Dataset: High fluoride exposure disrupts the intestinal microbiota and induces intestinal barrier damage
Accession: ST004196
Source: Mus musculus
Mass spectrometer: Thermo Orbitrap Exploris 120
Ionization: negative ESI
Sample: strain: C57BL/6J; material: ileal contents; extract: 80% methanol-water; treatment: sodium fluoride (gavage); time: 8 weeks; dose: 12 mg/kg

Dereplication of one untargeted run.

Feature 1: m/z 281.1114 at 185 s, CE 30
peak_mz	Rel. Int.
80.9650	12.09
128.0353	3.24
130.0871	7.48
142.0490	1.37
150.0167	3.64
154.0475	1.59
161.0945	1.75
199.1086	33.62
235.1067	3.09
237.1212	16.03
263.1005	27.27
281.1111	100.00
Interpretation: The ion is C11H18N2NaO5-. Likely class: Carboxylic acids and derivatives. Another ion of the same compound would help confirm this.
Assigned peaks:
  128.0353 C5H6NO3-
  130.0871 C6H12NO2-
  142.0490 C4H9NNaO3-
  150.0167 C5H5NNaO3-
  154.0475 C5H9NNaO3-
  161.0945 C9H14NaO-
  199.1086 C9H15N2O3-
  235.1067 C10H16N2NaO3-
  237.1212 C10H18N2NaO3-
  263.1005 C11H16N2NaO4-
  281.1111 C11H18N2NaO5- (precursor)

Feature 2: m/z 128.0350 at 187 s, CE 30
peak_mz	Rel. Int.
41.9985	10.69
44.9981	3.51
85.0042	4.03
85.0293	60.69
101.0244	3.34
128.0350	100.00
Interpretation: The ion is C5H6NO3-. May be an in-source fragment.
Assigned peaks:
  41.9985 CNO-
  44.9981 CHO2-
  85.0293 C4H5O2-
  101.0244 C4H5O3-
  128.0350 C5H6NO3- (precursor)

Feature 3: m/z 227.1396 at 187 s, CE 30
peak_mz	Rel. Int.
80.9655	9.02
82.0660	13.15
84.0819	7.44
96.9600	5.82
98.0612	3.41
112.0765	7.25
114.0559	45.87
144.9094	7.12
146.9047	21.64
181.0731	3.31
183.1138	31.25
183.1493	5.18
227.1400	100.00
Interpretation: C11H19N2O3-; most likely C11H20N2O3 as [M-H]-. No structure assigned. Likely class: Carboxylic acids and derivatives.
Assigned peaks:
  82.0660 C5H8N-
  84.0819 C5H10N-
  98.0612 C5H8NO-
  112.0765 C6H10NO-
  114.0559 C5H8NO2-
  183.1138 C9H15N2O2-
  183.1493 C10H19N2O-
  227.1400 C11H19N2O3- (precursor)
Candidates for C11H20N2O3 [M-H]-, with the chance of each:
  Leucylproline, CC(C)CC(N)C(=O)N1CCCC1C(=O)O 0.09
  H-Ile-Pro-OH, CCC(C)C(N)C(=O)N1CCCC1C(=O)O 0.04
  other 0.87

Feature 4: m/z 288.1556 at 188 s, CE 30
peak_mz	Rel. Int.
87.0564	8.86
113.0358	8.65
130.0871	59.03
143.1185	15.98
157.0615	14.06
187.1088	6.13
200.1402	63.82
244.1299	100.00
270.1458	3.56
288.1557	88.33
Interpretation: The ion is C12H22N3O5-.
Assigned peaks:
  87.0564 C3H7N2O-
  113.0358 C4H5N2O2-
  130.0871 C6H12NO2-
  143.1185 C7H15N2O-
  157.0615 C6H9N2O3-
  187.1088 C8H15N2O3-
  200.1402 C9H18N3O2-
  244.1299 C10H18N3O4-
  288.1557 C12H22N3O5- (precursor)

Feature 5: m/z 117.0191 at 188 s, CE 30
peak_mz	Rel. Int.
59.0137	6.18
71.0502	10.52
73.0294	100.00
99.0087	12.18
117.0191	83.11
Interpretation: The ion is C4H5O4-.
Assigned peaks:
  59.0137 C2H3O2-
  73.0294 C3H5O2-
  99.0087 C4H3O3-
  117.0191 C4H5O4- (precursor)

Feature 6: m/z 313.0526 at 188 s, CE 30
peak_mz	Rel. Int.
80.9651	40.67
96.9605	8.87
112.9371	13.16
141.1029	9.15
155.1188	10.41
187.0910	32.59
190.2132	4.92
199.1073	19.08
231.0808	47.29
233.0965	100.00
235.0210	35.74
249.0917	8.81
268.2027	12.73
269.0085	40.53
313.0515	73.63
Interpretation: C9H17N2O6S2-; most likely C9H18N2O6S2 as [M-H]-. No structure assigned. Likely class: Carboxylic acids and derivatives.
Assigned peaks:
  80.9651 HO3S-
  96.9605 HO4S-
  112.9371 HO3S2-
  141.1029 C7H13N2O-
  155.1188 C8H15N2O-
  187.0910 C8H15N2OS-
  231.0808 C9H15N2O3S-
  233.0965 C9H17N2O3S-
  235.0210 C7H11N2O3S2-
  249.0917 C9H17N2O4S-
  313.0515 C9H17N2O6S2- (precursor)

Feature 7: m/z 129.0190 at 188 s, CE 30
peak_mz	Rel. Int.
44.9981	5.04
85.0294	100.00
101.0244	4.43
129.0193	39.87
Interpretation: C5H5O4-; most likely C5H6O4 as [M-H]-. No structure assigned.
Assigned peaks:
  44.9981 CHO2-
  85.0294 C4H5O2-
  101.0244 C4H5O3-
  129.0193 C5H5O4- (precursor)
Candidates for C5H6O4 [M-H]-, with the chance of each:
  Citraconic acid, CC(=CC(=O)O)C(=O)O 0.34
  2-methyl-3,4-dioxobutanoic acid, CC(C(=O)O)C(=O)C=O 0.07
  O=C1CCC(C(=O)O)O1 0.04
  2,5-dioxopentanoic acid, O=CCCC(=O)C(=O)O 0.04
  other 0.51

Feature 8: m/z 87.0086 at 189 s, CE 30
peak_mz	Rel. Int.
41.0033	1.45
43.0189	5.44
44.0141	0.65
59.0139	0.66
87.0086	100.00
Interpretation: The ion is C3H3O3-. May be an in-source fragment.
Assigned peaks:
  41.0033 C2HO-
  43.0189 C2H3O-
  59.0139 C2H3O2-
  87.0086 C3H3O3- (precursor)

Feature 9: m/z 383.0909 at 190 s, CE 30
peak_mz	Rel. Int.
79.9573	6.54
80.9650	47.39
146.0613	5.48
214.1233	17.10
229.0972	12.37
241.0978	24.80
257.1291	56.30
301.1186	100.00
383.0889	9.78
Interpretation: Formula C16H20N2O7S ([M-H]-), rings plus double bonds: 8. No structure assigned.
Assigned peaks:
  80.9650 HO3S-
  146.0613 C9H8NO-
  214.1233 C14H16NO-
  229.0972 C13H13N2O2-
  241.0978 C14H13N2O2-
  257.1291 C15H17N2O2-
  301.1186 C16H17N2O4-
  383.0889 C16H19N2O7S- (precursor)

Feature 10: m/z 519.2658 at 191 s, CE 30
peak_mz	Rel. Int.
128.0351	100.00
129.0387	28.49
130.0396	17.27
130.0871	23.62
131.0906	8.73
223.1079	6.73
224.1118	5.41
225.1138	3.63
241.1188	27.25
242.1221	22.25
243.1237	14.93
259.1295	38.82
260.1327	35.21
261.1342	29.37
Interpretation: The ion is C22H39N4O10-. Likely class: Carboxylic acids and derivatives. Another ion of the same compound would help confirm this.
Assigned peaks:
  128.0351 C5H6NO3-
  130.0871 C6H12NO2-
  223.1079 C11H15N2O3-
  241.1188 C11H17N2O4-
  259.1295 C11H19N2O5-

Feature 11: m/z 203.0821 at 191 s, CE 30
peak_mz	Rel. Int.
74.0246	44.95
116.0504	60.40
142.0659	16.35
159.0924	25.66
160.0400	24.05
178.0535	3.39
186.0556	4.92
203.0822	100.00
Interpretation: The ion is C11H11N2O2-.
Assigned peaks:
  74.0246 C2H4NO2-
  116.0504 C8H6N-
  142.0659 C10H8N-
  159.0924 C10H11N2-
  160.0400 C9H6NO2-
  186.0556 C11H8NO2-
  203.0822 C11H11N2O2- (precursor)

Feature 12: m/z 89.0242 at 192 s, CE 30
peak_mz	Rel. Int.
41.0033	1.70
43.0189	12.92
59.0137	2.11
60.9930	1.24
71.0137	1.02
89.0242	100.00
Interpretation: The ion is C3H5O3-. May be an in-source fragment.
Assigned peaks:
  41.0033 C2HO-
  43.0189 C2H3O-
  59.0137 C2H3O2-
  60.9930 CHO3-
  71.0137 C3H3O2-
  89.0242 C3H5O3- (precursor)

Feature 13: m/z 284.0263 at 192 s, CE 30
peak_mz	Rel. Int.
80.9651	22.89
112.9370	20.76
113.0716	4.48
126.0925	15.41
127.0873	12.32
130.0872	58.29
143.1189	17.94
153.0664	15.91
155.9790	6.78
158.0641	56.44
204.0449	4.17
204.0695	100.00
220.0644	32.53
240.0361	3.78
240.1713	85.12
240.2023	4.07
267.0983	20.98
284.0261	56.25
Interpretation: C8H14NO6S2-; most likely C8H15NO6S2 as [M-H]-. No structure assigned. Likely class: Carboxylic acids and derivatives.
Assigned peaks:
  80.9651 HO3S-
  112.9370 HO3S2-
  126.0925 C7H12NO-
  130.0872 C6H12NO2-
  155.9790 C2H6NO3S2-
  158.0641 C7H12NOS-
  204.0695 C8H14NO3S-
  220.0644 C8H14NO4S-
  284.0261 C8H14NO6S2- (precursor)
Candidates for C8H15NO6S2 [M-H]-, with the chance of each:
  3-methyl-2-[(2-sulfosulfanylacetyl)amino]pentanoic acid, CCC(C)C(NC(=O)CSS(=O)(=O)O)C(=O)O 0.14
  other 0.86

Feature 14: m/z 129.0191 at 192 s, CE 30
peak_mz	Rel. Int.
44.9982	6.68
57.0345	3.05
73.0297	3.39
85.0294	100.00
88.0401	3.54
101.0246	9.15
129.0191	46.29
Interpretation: C5H5O4-; most likely C5H6O4 as [M-H]-. No structure assigned.
Assigned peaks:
  44.9982 CHO2-
  85.0294 C4H5O2-
  101.0246 C4H5O3-
  129.0191 C5H5O4- (precursor)
Candidates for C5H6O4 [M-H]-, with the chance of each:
  Citraconic acid, CC(=CC(=O)O)C(=O)O 0.34
  2-methyl-3,4-dioxobutanoic acid, CC(C(=O)O)C(=O)C=O 0.07
  O=C1CCC(C(=O)O)O1 0.04
  2,5-dioxopentanoic acid, O=CCCC(=O)C(=O)O 0.04
  other 0.51

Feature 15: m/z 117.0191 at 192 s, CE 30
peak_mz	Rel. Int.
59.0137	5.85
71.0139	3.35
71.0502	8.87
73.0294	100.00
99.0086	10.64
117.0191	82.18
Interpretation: The ion is C4H5O4-.
Assigned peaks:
  59.0137 C2H3O2-
  73.0294 C3H5O2-
  99.0086 C4H3O3-
  117.0191 C4H5O4- (precursor)

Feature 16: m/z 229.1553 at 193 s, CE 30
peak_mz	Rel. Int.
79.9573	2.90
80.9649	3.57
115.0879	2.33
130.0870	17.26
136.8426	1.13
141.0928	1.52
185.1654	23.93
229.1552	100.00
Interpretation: C11H21N2O3-; most likely C11H22N2O3 as [M-H]-. No structure assigned. Likely class: Carboxylic acids and derivatives.
Assigned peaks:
  115.0879 C5H11N2O-
  130.0870 C6H12NO2-
  141.0928 C8H13O2-
  185.1654 C10H21N2O-
  229.1552 C11H21N2O3- (precursor)
Candidates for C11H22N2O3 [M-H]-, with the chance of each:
  Valylleucine, CC(C)CC(NC(=O)C(N)C(C)C)C(=O)O 0.19
  ValylIsoleucine, CCC(C)C(NC(=O)C(N)C(C)C)C(=O)O 0.10
  other 0.71

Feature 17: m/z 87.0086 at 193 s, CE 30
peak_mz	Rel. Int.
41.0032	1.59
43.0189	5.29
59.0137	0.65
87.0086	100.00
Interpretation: The ion is C3H3O3-. May be an in-source fragment.
Assigned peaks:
  41.0032 C2HO-
  43.0189 C2H3O-
  59.0137 C2H3O2-
  87.0086 C3H3O3- (precursor)

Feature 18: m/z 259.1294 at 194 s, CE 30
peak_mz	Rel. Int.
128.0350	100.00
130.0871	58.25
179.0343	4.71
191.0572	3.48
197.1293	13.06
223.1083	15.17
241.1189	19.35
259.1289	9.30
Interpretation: The ion is C11H19N2O5-. Likely class: Carboxylic acids and derivatives.
Assigned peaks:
  128.0350 C5H6NO3-
  130.0871 C6H12NO2-
  197.1293 C10H17N2O2-
  223.1083 C11H15N2O3-
  241.1189 C11H17N2O4-
  259.1289 C11H19N2O5- (precursor)

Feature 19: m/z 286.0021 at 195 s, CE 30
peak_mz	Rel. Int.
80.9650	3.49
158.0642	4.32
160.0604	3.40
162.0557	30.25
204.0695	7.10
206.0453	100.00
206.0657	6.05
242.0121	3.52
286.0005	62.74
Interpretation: C10H8NO7S-; most likely C10H9NO7S as [M-H]-. No structure assigned.
Assigned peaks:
  162.0557 C9H8NO2-
  206.0453 C10H8NO4-
  286.0005 C10H8NO7S- (precursor)

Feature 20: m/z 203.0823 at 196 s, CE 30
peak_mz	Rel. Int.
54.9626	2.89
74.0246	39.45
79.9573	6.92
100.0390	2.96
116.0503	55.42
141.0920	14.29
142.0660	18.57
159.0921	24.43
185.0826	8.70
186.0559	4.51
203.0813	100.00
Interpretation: The ion is C11H11N2O2-. Likely class: Indoles and derivatives.
Assigned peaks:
  74.0246 C2H4NO2-
  116.0503 C8H6N-
  142.0660 C10H8N-
  159.0921 C10H11N2-
  186.0559 C11H8NO2-
  203.0813 C11H11N2O2- (precursor)

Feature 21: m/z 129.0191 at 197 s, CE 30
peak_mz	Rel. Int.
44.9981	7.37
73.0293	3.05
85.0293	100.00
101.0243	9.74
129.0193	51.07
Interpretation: C5H5O4-; most likely C5H6O4 as [M-H]-. No structure assigned.
Assigned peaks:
  44.9981 CHO2-
  85.0293 C4H5O2-
  101.0243 C4H5O3-
  129.0193 C5H5O4- (precursor)
Candidates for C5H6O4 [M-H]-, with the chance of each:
  Citraconic acid, CC(=CC(=O)O)C(=O)O 0.34
  2-methyl-3,4-dioxobutanoic acid, CC(C(=O)O)C(=O)C=O 0.07
  O=C1CCC(C(=O)O)O1 0.04
  2,5-dioxopentanoic acid, O=CCCC(=O)C(=O)O 0.04
  other 0.51

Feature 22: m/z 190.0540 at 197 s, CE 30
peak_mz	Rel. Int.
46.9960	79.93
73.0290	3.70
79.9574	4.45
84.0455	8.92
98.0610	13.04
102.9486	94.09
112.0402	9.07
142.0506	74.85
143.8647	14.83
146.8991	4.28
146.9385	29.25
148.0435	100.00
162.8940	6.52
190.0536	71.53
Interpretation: C7H13NO3S, seen as [M-H]-; assigned to N-acetyl-dl-methionine, CSCCC(NC(C)=O)C(=O)O. Likely class: Carboxylic acids and derivatives.
Assigned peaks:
  46.9960 CH3S-
  84.0455 C4H6NO-
  98.0610 C5H8NO-
  112.0402 C5H6NO2-
  142.0506 C6H8NO3-
  148.0435 C5H10NO2S-
  190.0536 C7H12NO3S- (precursor)
Candidates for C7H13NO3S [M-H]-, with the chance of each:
  N-acetyl-dl-methionine, CSCCC(NC(C)=O)C(=O)O 1.00
  other 0.00

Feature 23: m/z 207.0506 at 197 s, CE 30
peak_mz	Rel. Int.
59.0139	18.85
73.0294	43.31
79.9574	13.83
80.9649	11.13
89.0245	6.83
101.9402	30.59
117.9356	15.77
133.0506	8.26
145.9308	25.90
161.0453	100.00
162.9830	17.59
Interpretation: The ion is C7H11O7-.
Assigned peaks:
  59.0139 C2H3O2-
  73.0294 C3H5O2-
  89.0245 C3H5O3-
  133.0506 C5H9O4-
  161.0453 C6H9O5-

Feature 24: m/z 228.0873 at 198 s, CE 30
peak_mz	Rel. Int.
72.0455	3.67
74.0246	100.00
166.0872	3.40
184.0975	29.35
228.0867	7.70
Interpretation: C10H14NO5-; most likely C10H15NO5 as [M-H]-. No structure assigned.
Assigned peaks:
  74.0246 C2H4NO2-
  184.0975 C9H14NO3-
  228.0867 C10H14NO5- (precursor)

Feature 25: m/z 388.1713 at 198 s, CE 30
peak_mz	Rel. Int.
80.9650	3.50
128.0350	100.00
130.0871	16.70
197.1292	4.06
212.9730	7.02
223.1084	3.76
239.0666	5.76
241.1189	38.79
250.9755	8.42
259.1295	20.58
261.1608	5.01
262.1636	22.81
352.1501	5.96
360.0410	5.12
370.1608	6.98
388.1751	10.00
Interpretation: The ion is C16H26N3O8-. Likely class: Carboxylic acids and derivatives.
Assigned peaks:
  128.0350 C5H6NO3-
  130.0871 C6H12NO2-
  197.1292 C10H17N2O2-
  239.0666 C10H11N2O5-
  241.1189 C11H17N2O4-
  259.1295 C11H19N2O5-
  261.1608 C15H21N2O2-
  352.1501 C16H22N3O6-
  370.1608 C16H24N3O7-
  388.1751 C16H26N3O8- (precursor)

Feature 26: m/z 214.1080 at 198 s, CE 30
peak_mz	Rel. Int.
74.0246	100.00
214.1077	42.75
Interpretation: C10H16NO4-; most likely C10H17NO4 as [M-H]-. No structure assigned.
Assigned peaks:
  74.0246 C2H4NO2-
  214.1077 C10H16NO4- (precursor)

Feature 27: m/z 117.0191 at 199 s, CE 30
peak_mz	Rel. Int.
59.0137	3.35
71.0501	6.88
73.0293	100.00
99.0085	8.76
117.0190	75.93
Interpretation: The ion is C4H5O4-.
Assigned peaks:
  73.0293 C3H5O2-
  99.0085 C4H3O3-
  117.0190 C4H5O4- (precursor)

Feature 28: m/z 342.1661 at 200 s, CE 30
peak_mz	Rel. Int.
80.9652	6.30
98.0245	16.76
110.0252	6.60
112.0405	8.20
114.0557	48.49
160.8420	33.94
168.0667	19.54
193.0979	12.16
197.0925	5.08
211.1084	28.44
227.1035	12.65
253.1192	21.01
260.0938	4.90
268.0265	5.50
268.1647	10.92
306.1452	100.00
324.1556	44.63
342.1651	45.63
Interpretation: C15H24N3O6-; most likely C15H25N3O6 as [M-H]-. No structure assigned.
Assigned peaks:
  98.0245 C4H4NO2-
  110.0252 C5H4NO2-
  112.0405 C5H6NO2-
  114.0557 C5H8NO2-
  168.0667 C8H10NO3-
  193.0979 C10H13N2O2-
  197.0925 C9H13N2O3-
  211.1084 C10H15N2O3-
  227.1035 C10H15N2O4-
  253.1192 C12H17N2O4-
  306.1452 C15H20N3O4-
  324.1556 C15H22N3O5-
  342.1651 C15H24N3O6- (precursor)

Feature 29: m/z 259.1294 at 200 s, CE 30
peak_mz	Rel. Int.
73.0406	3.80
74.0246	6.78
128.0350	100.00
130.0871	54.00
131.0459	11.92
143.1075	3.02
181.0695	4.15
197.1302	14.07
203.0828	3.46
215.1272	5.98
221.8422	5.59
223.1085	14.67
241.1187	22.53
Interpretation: The ion is C11H19N2O5-. Likely class: Carboxylic acids and derivatives.
Assigned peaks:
  74.0246 C2H4NO2-
  128.0350 C5H6NO3-
  130.0871 C6H12NO2-
  131.0459 C4H7N2O3-
  223.1085 C11H15N2O3-
  241.1187 C11H17N2O4-
